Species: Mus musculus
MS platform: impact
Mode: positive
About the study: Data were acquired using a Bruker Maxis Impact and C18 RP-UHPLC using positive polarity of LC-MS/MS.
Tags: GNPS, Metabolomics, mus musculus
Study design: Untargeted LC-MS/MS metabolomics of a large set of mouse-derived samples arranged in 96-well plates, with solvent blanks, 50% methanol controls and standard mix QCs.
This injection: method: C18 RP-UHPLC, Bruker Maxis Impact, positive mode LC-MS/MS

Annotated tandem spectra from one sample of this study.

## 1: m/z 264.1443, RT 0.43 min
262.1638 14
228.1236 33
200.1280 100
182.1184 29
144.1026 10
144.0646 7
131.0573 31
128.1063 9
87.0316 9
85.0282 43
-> CAR 4:0;O2, C11H21NO6, [M+H]+; acylcarnitine by its class-specific fragments.
Peak assignments: 85.0282 C4H5O2+ loss of C7H17NO4; 128.1063 C7H14NO+ loss of C4H8O5; 144.0646 C6H10NO3+ loss of C5H12O3; 200.1280 C10H18NO3+ loss of CH2O2 + H2O

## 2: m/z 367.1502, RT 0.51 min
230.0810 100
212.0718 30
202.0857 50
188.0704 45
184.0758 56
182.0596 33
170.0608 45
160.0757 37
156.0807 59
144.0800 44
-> C17H23N2O7+ fits the precursor and fragments; [M+H]+ of C17H22N2O7. Structure not assigned.
Peak assignments: 144.0800 C10H10N+; 156.0807 C11H10N+; 160.0757 C10H10NO+; 182.0596 C12H8NO+ loss of C5H15NO6; 184.0758 C12H10NO+ loss of C5H13NO6; 188.0704 C11H10NO2+ loss of C6H13NO5; 202.0857 C12H12NO2+ loss of C5H11NO5; 230.0810 C13H12NO3+ loss of C4H11NO4

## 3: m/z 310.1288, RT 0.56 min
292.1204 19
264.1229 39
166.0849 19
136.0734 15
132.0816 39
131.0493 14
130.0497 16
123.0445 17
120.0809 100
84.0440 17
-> Ion formula C15H20NO6+; adduct and structure open.
Chance of each structure for C15H21NO7 [M+H-H2O]+: O=CC(NC(Cc1ccccc1)C(=O)O)C(O)C(O)C(O)CO: 27%; none of these: 73%
Peak assignments: 84.0440 C4H6NO+; 120.0809 C8H10N+ loss of C7H10O6; 123.0445 C7H7O2+ loss of C8H13NO4; 130.0497 C5H8NO3+ loss of C10H12O3; 131.0493 C9H7O+ loss of C6H13NO5; 166.0849 C9H12NO2+ loss of C6H8O4; 264.1229 C14H18NO4+ loss of CH2O2

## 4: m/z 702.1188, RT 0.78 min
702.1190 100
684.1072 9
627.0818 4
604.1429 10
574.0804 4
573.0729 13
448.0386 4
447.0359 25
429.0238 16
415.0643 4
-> C24H30ClFN3O18+ fits the precursor and fragments; [M+H]+ of C24H29ClFN3O18. Structure not assigned.
Peak assignments: 604.1429 C23H27FN3O15+ loss of CH3ClO3; 627.0818 C22H26ClNO18+•; 684.1072 C24H28ClFN3O17+ loss of H2O; 702.1190 C24H30ClFN3O18+ (precursor)
